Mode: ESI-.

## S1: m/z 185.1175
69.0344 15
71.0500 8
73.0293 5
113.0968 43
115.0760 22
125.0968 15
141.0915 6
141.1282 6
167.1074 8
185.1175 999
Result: The ion is C10H17O3-. Observed at 3.3 min. CE 30.
Peaks:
- 185.1175 C10H17O3- precursor
- 167.1074 C10H15O2- (loss of H2O)
- 141.1282 C9H17O- (loss of CO2)
- 141.0915 C8H13O2- (loss of C2H4O)
- 125.0968 C8H13O- (loss of C2H4O2)
- 115.0760 C6H11O2- (loss of C4H6O)
- 113.0968 C7H13O- (loss of C3H4O2)
- 73.0293 C3H5O2-
- 71.0500 C4H7O-
- 69.0344 C4H5O-

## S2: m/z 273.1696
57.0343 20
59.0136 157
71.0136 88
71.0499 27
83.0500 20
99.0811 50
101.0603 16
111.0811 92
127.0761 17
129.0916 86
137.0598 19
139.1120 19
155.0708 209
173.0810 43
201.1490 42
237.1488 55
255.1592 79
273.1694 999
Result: The ion is C14H25O5-. Likely class: Fatty Acyls. Observed at 3.3 min. CE 30.
Peaks:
- 273.1694 C14H25O5- precursor
- 255.1592 C14H23O4- (loss of H2O)
- 237.1488 C14H21O3- (loss of 2 H2O)
- 201.1490 C11H21O3- (loss of C3H4O2)
- 173.0810 C8H13O4-
- 155.0708 C8H11O3-
- 139.1120 C9H15O-
- 137.0598 C8H9O2-
- 129.0916 C7H13O2-
- 127.0761 C7H11O2-
- 111.0811 C7H11O-
- 101.0603 C5H9O2-
- 99.0811 C6H11O-
- 83.0500 C5H7O-
- 71.0499 C4H7O-
- 71.0136 C3H3O2-
- 59.0136 C2H3O2-
- 57.0343 C3H5O-

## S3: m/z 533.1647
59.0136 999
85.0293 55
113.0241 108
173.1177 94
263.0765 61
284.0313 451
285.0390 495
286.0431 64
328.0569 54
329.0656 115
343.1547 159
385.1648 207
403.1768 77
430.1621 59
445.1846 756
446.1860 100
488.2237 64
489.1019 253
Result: C26H29O12- fits the precursor and fragments; [M-H]- of C26H30O12. Structure not assigned. Observed at 3.4 min. CE 30.
Peaks:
- 489.1019 C23H21O12- (loss of C3H8)
- 445.1846 C24H29O8- (loss of C2O4)
- 385.1648 C22H25O6-
- 343.1547 C20H23O5-
- 329.0656 C17H13O7-
- 285.0390 C15H9O6-
- 284.0313 C15H8O6-•
- 263.0765 C10H15O8-
- 173.1177 C9H17O3-
- 113.0241 C5H5O3-
- 85.0293 C4H5O2-
- 59.0136 C2H3O2-

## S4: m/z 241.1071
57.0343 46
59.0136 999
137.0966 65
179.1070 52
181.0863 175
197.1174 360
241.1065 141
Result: The ion is C12H17O5-. Observed at 3.4 min. CE 30.
Peaks:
- 241.1065 C12H17O5- precursor
- 197.1174 C11H17O3- (loss of CO2)
- 181.0863 C10H13O3- (loss of C2H4O2)
- 179.1070 C11H15O2- (loss of CH2O3)
- 137.0966 C9H13O-
- 59.0136 C2H3O2-
- 57.0343 C3H5O-

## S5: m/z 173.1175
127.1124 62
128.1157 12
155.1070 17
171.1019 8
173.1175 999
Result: The ion is C9H17O3-. Observed at 3.4 min. CE 30.
Peaks:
- 173.1175 C9H17O3- precursor
- 155.1070 C9H15O2- (loss of H2O)
- 127.1124 C8H15O- (loss of CH2O2)

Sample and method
Organism or sample type: Medicago sativa (alfalfa silage)
MS platform: Thermo Orbitrap Exploris 120
This injection: material: alfalfa silage; treatment: Lactiplantibacillus plantarum BX62 inoculation; method: negative mode; factor: BX62 inoculation; chromatography: Reversed phase; Phenomenex Kinetex HILIC (50 x 2.1 mm, 2.6 μm); sample source: BX62 Silage
Dataset: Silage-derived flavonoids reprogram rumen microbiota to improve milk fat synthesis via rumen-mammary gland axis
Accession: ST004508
